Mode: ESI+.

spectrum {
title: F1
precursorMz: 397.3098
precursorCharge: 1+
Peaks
(81.0700, 13) = C6H9+,
(85.0285, 12) = C4H5O2+,
(95.0856, 14) = C7H11+,
(107.0856, 13) = C8H11+,
(145.1012, 19) = C11H13+,
(159.1170, 20) = C12H15+,
(213.1639, 15) = C16H21+ (loss of C11H20O2),
(227.1797, 13) = C17H23+ (loss of C10H18O2),
(241.1953, 11) = C18H25+ (loss of C9H16O2),
(397.3106, 100) = precursor
}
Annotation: Composition C27H41O2+; not identified further. Likely class: Steroids and steroid derivatives. Retention 348 s.

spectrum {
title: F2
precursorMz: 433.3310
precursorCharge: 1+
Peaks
(81.0699, 13),
(107.0855, 11) = C8H11+,
(133.1010, 11) = C10H13+,
(145.1017, 13) = C11H13+,
(147.1171, 11) = C11H15+,
(159.1172, 14) = C12H15+,
(213.1639, 16) = C16H21+,
(397.3107, 100) = C27H41O2+ (loss of 2 H2O),
(398.3144, 15),
(415.3226, 12) = C27H43O3+ (loss of H2O)
}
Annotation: trihydroxycholestanoic acid, C27H46O5, [M+H-H2O]+, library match (level 2). SMILES C1CC(C(C)CCCC(C)C(=O)O)C2(C)C(O)CC3C(C(O)CC4CC(O)CCC43C)C12. Class: Steroids and steroid derivatives. Retention 346 s.

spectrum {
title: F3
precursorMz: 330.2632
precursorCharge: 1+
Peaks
(67.0546, 52) = C5H7+,
(81.0701, 100) = C6H9+,
(93.0700, 87) = C7H9+,
(95.0856, 75) = C7H11+,
(107.0856, 51) = C8H11+,
(133.1009, 50) = C10H13+ (loss of C8H23NO4),
(139.1118, 69) = C9H15O+ (loss of C9H21NO3),
(149.1325, 51) = C11H17+ (loss of C7H19NO4),
(195.1382, 60),
(277.2154, 61) = C18H29O2+ (loss of 2 H2O + NH3)
}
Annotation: Likely formula C18H32O4 ([M+NH4]+, ion C18H36NO4+). Retention 334 s.

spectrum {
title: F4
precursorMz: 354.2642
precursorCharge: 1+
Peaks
(71.0858, 100) = C5H11+,
(81.0701, 61) = C6H9+,
(91.0541, 58) = C7H7+,
(95.0853, 58) = C7H11+,
(99.0804, 60) = C6H11O+,
(103.0754, 65) = C5H11O2+,
(117.0698, 71) = C9H9+,
(131.0856, 58) = C10H11+,
(145.1015, 55) = C11H13+,
(169.1015, 59) = C13H13+ (loss of C7H23NO4)
}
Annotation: Composition C20H36NO4+; not identified further. Retention 348 s.

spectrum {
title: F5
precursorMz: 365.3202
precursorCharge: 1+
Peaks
(69.0702, 12) = C5H9+,
(81.0702, 16) = C6H9+,
(95.0854, 16) = C7H11+,
(107.0855, 12) = C8H11+,
(109.1013, 21) = C8H13+,
(121.1012, 13) = C9H13+,
(145.1012, 16) = C11H13+,
(147.1168, 17) = C11H15+,
(253.1960, 12) = C19H25+ (loss of C8H16),
(365.3210, 100) = precursor
}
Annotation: Composition C27H41+; not identified further. Likely class: Steroids and steroid derivatives. Retention 348 s.

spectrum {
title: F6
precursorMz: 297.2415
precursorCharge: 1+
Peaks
(67.0546, 58) = C5H7+,
(69.0702, 31) = C5H9+,
(81.0700, 98) = C6H9+,
(93.0699, 29) = C7H9+,
(95.0856, 98) = C7H11+,
(109.1012, 59) = C8H13+ (loss of C10H20O3),
(121.1012, 38) = C9H13+ (loss of C9H20O3),
(123.1168, 36) = C9H15+ (loss of C9H18O3),
(261.2210, 37) = C18H29O+ (loss of 2 H2O),
(279.2315, 100) = C18H31O2+ (loss of H2O)
}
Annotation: Composition C18H33O3+; not identified further. Retention 319 s.

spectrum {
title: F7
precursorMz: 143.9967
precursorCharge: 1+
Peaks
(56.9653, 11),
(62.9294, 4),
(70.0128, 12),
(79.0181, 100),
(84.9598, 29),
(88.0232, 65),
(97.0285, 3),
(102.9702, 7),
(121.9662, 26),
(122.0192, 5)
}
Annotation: Unassigned. Retention 346 s.

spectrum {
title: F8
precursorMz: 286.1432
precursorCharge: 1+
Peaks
(69.0702, 3),
(112.0757, 6) = C6H10NO+ (piece *C(=O)N1CCCCC1),
(115.0542, 3) = C9H7+ (loss of C8H13NO3),
(135.0440, 17) = C8H7O2+ (loss of C9H13NO),
(143.0492, 4) = C10H7O+ (loss of C7H13NO2),
(171.0443, 5) = C11H7O2+ (loss of C6H13NO),
(173.0599, 4) = C11H9O2+ (piece *C=CC=Cc1ccc2c(c1)OCO2),
(201.0546, 100) = C12H9O3+ (piece *C(=O)C=CC=Cc1ccc2c(c1)OCO2),
(202.0580, 8),
(286.1434, 71) = precursor
}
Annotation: Piperine, C17H19NO3, [M+H]+, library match (level 2). SMILES O=C(C=CC=Cc1ccc2c(c1)OCO2)N1CCCCC1. Class: Alkaloids and derivatives. Retention 318 s.

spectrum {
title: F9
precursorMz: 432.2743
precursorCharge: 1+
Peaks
(67.0546, 22) = C5H7+,
(71.0858, 38) = C5H11+,
(81.0700, 40) = C6H9+,
(95.0855, 30) = C7H11+,
(99.0804, 33) = C6H11O+,
(136.0394, 100) = C7H6NO2+,
(147.1169, 44) = C11H15+,
(154.0502, 24) = C7H8NO3+,
(279.2325, 35) = C18H31O2+ (loss of C7H7NO3),
(397.3106, 38)
}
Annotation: Likely formula C25H37NO5 ([M+H]+, ion C25H38NO5+). Retention 345 s.

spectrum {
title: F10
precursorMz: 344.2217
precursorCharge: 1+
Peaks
(57.0704, 19) = C4H9+,
(74.0966, 33) = C4H12N+,
(81.0701, 16) = C6H9+,
(123.0441, 100) = C7H7O2+,
(133.1013, 15) = C10H13+,
(135.1170, 34) = C10H15+,
(149.0598, 16) = C9H9O2+ (loss of C12H21NO),
(222.1860, 23) = C14H24NO+ (loss of C7H6O2),
(292.1416, 17),
(344.2215, 32) = precursor
}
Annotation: Likely formula C21H29NO3 ([M+H]+, ion C21H30NO3+). Retention 329 s.
Candidates for C21H29NO3 [M+H]+, with the chance of each: CC(C)CNC(=O)C=CC=CCCCCC=Cc1ccc(O)c(O)c1 (in silico), p=0.14 | something else, p=0.86

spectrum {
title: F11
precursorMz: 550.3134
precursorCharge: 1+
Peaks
(81.0699, 1) = C6H9+,
(89.0597, 2),
(133.0859, 1),
(188.8670, 1),
(492.3127, 1) = C31H42NO4+ (loss of H3NaO2),
(506.3247, 1) = C30H45NNaO4+ (loss of CO2),
(514.2888, 1),
(532.3023, 16) = C31H43NNaO5+ (loss of H2O),
(533.3077, 4),
(550.3140, 100) = precursor
}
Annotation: Likely formula C31H45NO6 ([M+Na]+, ion C31H45NNaO6+). Likely class: Steroids and steroid derivatives. Retention 350 s.
Candidates for C31H45NO6 [M+Na]+, with the chance of each: CC(CCC(=O)Nc1ccc(O)c(C(=O)O)c1)C1CCC2C3CCC4CC(O)CCC4(C)C3CC(O)C12C (in silico), p=0.14 | CC(CCC(=O)Nc1ccc(O)c(C(=O)O)c1)C1CCC2C3C(O)CC4CC(O)CCC4(C)C3CCC12C, p=0.10 | something else, p=0.76

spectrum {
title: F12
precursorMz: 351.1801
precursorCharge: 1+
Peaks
(151.0753, 5) = C9H11O2+,
(181.0862, 5) = C10H13O3+ (loss of C9H14O3),
(197.0808, 100) = C10H13O4+ (loss of C9H14O2),
(198.0844, 4),
(231.1015, 4) = C14H15O3+ (loss of C5H12O3),
(235.0965, 20) = C13H15O4+ (loss of C6H12O2),
(241.1225, 6) = C16H17O2+ (loss of C3H10O4),
(255.1374, 4) = C17H19O2+ (loss of C2H8O4),
(315.1582, 9) = C19H23O4+ (loss of 2 H2O),
(333.1694, 18) = C19H25O5+ (loss of H2O)
}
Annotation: Likely formula C19H26O6 ([M+H]+, ion C19H27O6+). Retention 324 s.

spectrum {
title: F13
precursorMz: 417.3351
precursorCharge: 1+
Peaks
(81.0701, 100) = C6H9+,
(95.0855, 22) = C7H11+,
(99.0804, 26) = C6H11O+,
(135.1166, 23) = C10H15+,
(145.0610, 18),
(147.1169, 21) = C11H15+,
(175.1484, 10) = C13H19+,
(255.2105, 16) = C19H27+ (loss of C8H18O3),
(273.2215, 16) = C19H29O+ (loss of C8H16O2),
(417.3397, 9) = precursor
}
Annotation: Composition C27H45O3+; not identified further. Likely class: Steroids and steroid derivatives. Retention 356 s.

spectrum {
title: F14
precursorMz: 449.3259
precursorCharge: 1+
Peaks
(81.0700, 17) = C6H9+,
(95.0855, 22) = C7H11+,
(97.1011, 25) = C7H13+,
(136.0396, 23),
(159.1171, 17) = C12H15+,
(213.1639, 30) = C16H21+,
(253.1957, 23),
(395.2948, 98) = C27H39O2+ (loss of 3 H2O),
(396.2993, 17),
(413.3056, 100) = C27H41O3+ (loss of 2 H2O)
}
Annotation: Level 3: related to the [M+H]+ ion of trihydroxycholestanoic acid, CC(CCCC(C)C1CCC2C3C(O)CC4CC(O)CCC4(C)C3CC(O)C12C)C(=O)O, with -H2 (-2.0157 Da). Formula C27H44O5, [M+H]+. The link is tentative. Retention 326 s.

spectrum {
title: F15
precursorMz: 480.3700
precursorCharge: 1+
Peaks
(81.0700, 8) = C6H9+,
(95.0857, 8) = C7H11+,
(145.1012, 13) = C11H13+,
(147.1169, 8) = C11H15+,
(159.1170, 9) = C12H15+,
(213.1633, 10) = C16H21+,
(227.1798, 8) = C17H23+,
(397.3103, 100) = C27H41O2+ (loss of CH9NO3),
(398.3126, 13),
(415.3213, 24) = C27H43O3+ (loss of CH7NO2)
}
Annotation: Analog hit: trihydroxycholestanoic acid | CC(CCCC(C)C1CCC2C3C(O)CC4CC(O)CCC4(C)C3CC(O)C12C)C(=O)O | [M+NH4]+ | delta +12.0000 | +C. So [M+NH4]+ of C28H46O5. The formula is firmer than the structure. Retention 347 s.

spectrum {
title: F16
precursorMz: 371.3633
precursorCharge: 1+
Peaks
(72.0810, 72) = C4H10N+,
(81.0699, 6) = C6H9+,
(95.0855, 6) = C7H11+,
(109.1011, 5) = C8H13+,
(135.1163, 6) = C10H15+,
(307.1578, 6),
(336.3255, 100) = C22H42NO+ (loss of H2O + NH3),
(337.3278, 13),
(353.3524, 100) = C22H45N2O+ (loss of H2O),
(371.3640, 64) = precursor
}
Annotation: Likely formula C22H46N2O2 ([M+H]+, ion C22H47N2O2+). Likely class: Fatty Acyls. Retention 321 s.
Candidates for C22H46N2O2 [M+H]+, with the chance of each: CCCCCCC(O)CCCCCCCCCCC(=O)NCCCCN (in silico), p=0.12 | CCCCCCCCC(O)CCCCCCCCC(=O)NCCCCN (in silico), p=0.04 | CCCCCCCCCC(O)CCCCCCCC(=O)NCCCCN (in silico), p=0.03 | something else, p=0.81

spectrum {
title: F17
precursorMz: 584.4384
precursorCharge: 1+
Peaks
(84.0809, 32) = C5H10N+,
(85.0286, 11) = C4H5O2+,
(89.0597, 7),
(129.1022, 100) = C6H13N2O+,
(133.0861, 3),
(169.0972, 5) = C8H13N2O2+,
(186.1237, 41) = C8H16N3O2+,
(202.0837, 4),
(260.1963, 5) = C12H26N3O3+,
(584.4397, 16) = precursor
}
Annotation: Composition C30H58N5O6+; not identified further. Retention 336 s.

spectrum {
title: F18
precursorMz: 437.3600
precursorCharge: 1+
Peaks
(81.0699, 50) = C6H9+,
(95.0855, 49) = C7H11+,
(107.0856, 33) = C8H11+,
(109.1012, 48) = C8H13+,
(133.1015, 33) = C10H13+,
(135.1166, 34) = C10H15+,
(161.1322, 44) = C12H17+,
(215.1796, 32) = C16H23+,
(383.3327, 34),
(401.3413, 100) = C27H45O2+ (loss of 2 H2O)
}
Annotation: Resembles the [M+H]+ spectrum of Methyl Deoxycholate (COC(=O)CCC(C)C1CCC2C3CCC4CC(O)CCC4(C)C3CC(O)C12C, m/z 407.3156); the precursor differs by +C2H6. That gives C27H48O4 ([M+H]+). The link is tentative. Retention 344 s.

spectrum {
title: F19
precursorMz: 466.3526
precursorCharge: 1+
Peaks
(81.0700, 20) = C6H9+,
(93.0700, 21) = C7H9+,
(95.0857, 26) = C7H11+,
(135.1167, 22) = C10H15+,
(145.1011, 19) = C11H13+,
(287.1994, 20),
(395.2958, 72) = C27H39O2+ (loss of H9NO3),
(413.3060, 100) = C27H41O3+ (loss of 2 H2O + NH3),
(423.2868, 27),
(431.3163, 42) = C27H43O4+ (loss of H2O + NH3)
}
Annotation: Likely formula C27H44O5 ([M+NH4]+, ion C27H48NO5+). Likely class: Steroids and steroid derivatives. Retention 317 s.
Candidates for C27H44O5 [M+NH4]+, with the chance of each: CC(C)CC1(O)CC(C)C2C1C(=O)C1C3C(O)C(O)C4CC(O)CCC4(C)C3CCC12C, p=0.30 | CC(CCCC(C)C1CCC2C3C(O)C(=O)C4CC(O)CCC4(C)C3CCC12C)C(=O)O (in silico), p=0.03 | something else, p=0.67

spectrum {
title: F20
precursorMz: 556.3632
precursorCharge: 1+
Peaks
(120.0808, 75) = C8H10N+,
(166.0863, 100) = C9H12NO2+,
(182.0812, 20),
(209.1326, 22) = C16H17+,
(213.1638, 14) = C16H21+,
(227.1434, 14) = C16H19O+,
(319.2418, 26) = C24H31+,
(337.2525, 56) = C24H33O+,
(502.3316, 40) = C33H44NO3+ (loss of 3 H2O),
(520.3428, 12) = C33H46NO4+ (loss of 2 H2O)
}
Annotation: [M+H]+, C33H49NO6, C1(O)CC2C(C(O)CC3CC(O)CCC32C)C2CCC(C(C)CCC(=O)NC(Cc3ccccc3)C(=O)O)C12C, Phe-CA [level 2] Could also be Phe-gMCA (CC(CCC(=O)NC(Cc1ccccc1)C(=O)O)C1CCC2C3C(O)C(O)C4CC(O)CCC4(C)C3CCC12C). Retention 318 s.

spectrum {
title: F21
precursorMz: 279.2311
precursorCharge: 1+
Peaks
(67.0546, 64) = C5H7+,
(69.0701, 24) = C5H9+,
(81.0700, 100) = C6H9+ (loss of C12H22O2),
(95.0856, 78) = C7H11+ (loss of C11H20O2),
(107.0855, 22) = C8H11+ (loss of C10H20O2),
(109.1012, 53) = C8H13+ (loss of C10H18O2),
(121.1012, 33) = C9H13+ (loss of C9H18O2),
(123.1171, 33) = C9H15+ (loss of C9H16O2),
(261.2203, 26) = C18H29O+ (loss of H2O),
(279.2312, 69) = precursor
}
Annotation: Composition C18H31O2+; not identified further. Likely class: Fatty Acyls. Retention 319 s.

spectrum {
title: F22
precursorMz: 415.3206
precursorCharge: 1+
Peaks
(95.0855, 20) = C7H11+,
(107.0856, 27) = C8H11+,
(119.0856, 100) = C9H11+,
(133.1011, 19) = C10H13+,
(145.1012, 30) = C11H13+,
(147.1168, 24) = C11H15+,
(159.1169, 27) = C12H15+,
(289.2163, 31) = C19H29O2+ (loss of C8H14O),
(397.3105, 85) = C27H41O2+ (loss of H2O),
(415.3210, 45) = precursor
}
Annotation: Composition C27H43O3+; not identified further. Likely class: Steroids and steroid derivatives. Retention 326 s.

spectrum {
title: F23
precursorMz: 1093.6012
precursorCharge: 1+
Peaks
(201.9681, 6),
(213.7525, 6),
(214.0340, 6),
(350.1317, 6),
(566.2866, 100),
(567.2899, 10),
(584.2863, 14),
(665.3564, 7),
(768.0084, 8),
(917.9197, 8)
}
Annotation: Unknown. Retention 354 s.

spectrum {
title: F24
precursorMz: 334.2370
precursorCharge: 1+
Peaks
(67.0543, 2),
(69.0701, 2),
(86.0965, 59) = C5H12N+,
(90.9766, 3),
(93.0701, 2),
(95.0855, 3) = C7H11+,
(121.1016, 3) = C9H13+,
(123.0437, 7) = C7H7O2+,
(233.1531, 3) = C15H21O2+ (loss of C5H11NO),
(334.2375, 100) = precursor
}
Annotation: Likely formula C20H31NO3 ([M+H]+, ion C20H32NO3+). Likely class: Piperidines. Retention 328 s.
Candidates for C20H31NO3 [M+H]+, with the chance of each: O=C(CCCCCCCCc1ccc(O)c(O)c1)N1CCCCC1 (in silico), p=0.22 | something else, p=0.78

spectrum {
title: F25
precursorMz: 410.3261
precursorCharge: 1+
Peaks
(81.0700, 10) = C6H9+,
(95.0855, 9) = C7H11+,
(135.1169, 10) = C10H15+,
(149.1326, 8) = C11H17+,
(161.1324, 8) = C12H17+,
(215.1798, 12) = C16H23+ (loss of C8H21NO4),
(221.1541, 8) = C14H21O2+ (loss of C10H23NO2),
(339.2683, 14) = C24H35O+ (loss of H9NO3),
(357.2791, 100) = C24H37O2+ (loss of 2 H2O + NH3),
(358.2821, 14)
}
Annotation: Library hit: Deoxycholic acid; C24H40O4; [M+NH4]+; CC(CCC(=O)O)C1CCC2C3CCC4CC(O)CCC4(C)C3CC(O)C12C. Could also be ChenoDeoxyCholic acid (CC(CCC(=O)O)C1CCC2C3C(O)CC4CC(O)CCC4(C)C3CCC12C). (Lipids and lipid-like molecules / Steroids and steroid derivatives). Retention 340 s.

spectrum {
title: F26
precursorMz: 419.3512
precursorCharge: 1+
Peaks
(81.0700, 48) = C6H9+,
(85.0649, 36) = C5H9O+,
(95.0855, 46) = C7H11+,
(107.0856, 31) = C8H11+,
(109.1012, 45) = C8H13+,
(121.1011, 37) = C9H13+,
(135.1168, 26) = C10H15+,
(149.1325, 29) = C11H17+,
(255.2102, 39),
(383.3312, 100) = C27H43O+ (loss of 2 H2O)
}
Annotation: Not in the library, but it fragments like Panaxadiol (CC1(C)CCCC(C)(C2CCC3(C)C2C(O)CC2C4(C)CCC(O)C(C)(C)C4CCC23C)O1) offset by -42.0470 = -C3H6. Likely C27H46O3, observed as [M+H]+. The link is tentative. Retention 336 s.

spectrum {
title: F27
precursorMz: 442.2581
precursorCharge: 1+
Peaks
(107.0855, 8) = C8H11+,
(180.0663, 12) = C9H10NO3+,
(190.0502, 9) = C10H8NO3+,
(201.1636, 14) = C15H21+,
(208.0603, 44) = C10H10NO4+,
(253.1953, 12) = C19H25+ (loss of C7H11NO5),
(371.2572, 8) = C24H35O3+ (loss of C2HNO2),
(389.2692, 11),
(424.2476, 10) = C26H34NO4+ (loss of H2O),
(442.2587, 100) = precursor
}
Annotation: Best ion formula, uncertain: C26H36NO5+. Retention 332 s.

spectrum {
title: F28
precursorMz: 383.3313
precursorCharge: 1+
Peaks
(81.0701, 54) = C6H9+,
(95.0856, 49) = C7H11+,
(107.0855, 32) = C8H11+,
(109.1013, 36) = C8H13+,
(121.1013, 28) = C9H13+,
(135.1168, 29) = C10H15+,
(147.1169, 26) = C11H15+,
(161.1325, 25) = C12H17+,
(215.1792, 29) = C16H23+ (loss of C11H20O),
(383.3312, 100) = precursor
}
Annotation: Composition C27H43O+; not identified further. Likely class: Steroids and steroid derivatives. Retention 336 s.

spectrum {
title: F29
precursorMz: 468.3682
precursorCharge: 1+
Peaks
(145.1011, 9) = C11H13+,
(159.1169, 8) = C12H15+,
(213.1638, 7) = C16H21+,
(227.1793, 6) = C17H23+,
(241.1950, 5) = C18H25+,
(379.2993, 5) = C27H39O+ (loss of H11NO4),
(397.3102, 100) = C27H41O2+ (loss of H9NO3),
(398.3136, 17),
(415.3207, 34) = C27H43O3+ (loss of 2 H2O + NH3),
(416.3241, 5)
}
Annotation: C27H46O5, seen as [M+NH4]+. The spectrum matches trihydroxycholestanoic acid, CC(CCCC(C)C1CCC2C3C(O)CC4CC(O)CCC4(C)C3CC(O)C12C)C(=O)O (MSI level 2). (Steroids and steroid derivatives). Retention 347 s.

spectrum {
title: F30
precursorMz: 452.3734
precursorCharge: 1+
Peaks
(81.0701, 32) = C6H9+,
(95.0856, 27) = C7H11+,
(109.1012, 39) = C8H13+,
(159.1172, 20) = C12H15+,
(255.2109, 20),
(363.3038, 26) = C27H39+ (loss of H11NO4),
(381.3156, 70) = C27H41O+ (loss of H9NO3),
(399.3265, 100) = C27H43O2+ (loss of 2 H2O + NH3),
(400.3290, 19),
(417.3365, 75) = C27H45O3+ (loss of H2O + NH3)
}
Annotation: Composition C27H50NO4+; not identified further. Likely class: Steroids and steroid derivatives. Retention 326 s.

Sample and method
Organism: Homo sapiens
Mass spectrometer: Q Exactive
Preparation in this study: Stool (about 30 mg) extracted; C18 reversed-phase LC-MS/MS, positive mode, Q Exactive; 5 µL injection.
Clinical group: inflammatory bowel disease
Method: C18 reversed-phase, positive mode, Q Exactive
Material: feces
Dataset: SEED - Hyperbaric
Keywords: stool
Accession: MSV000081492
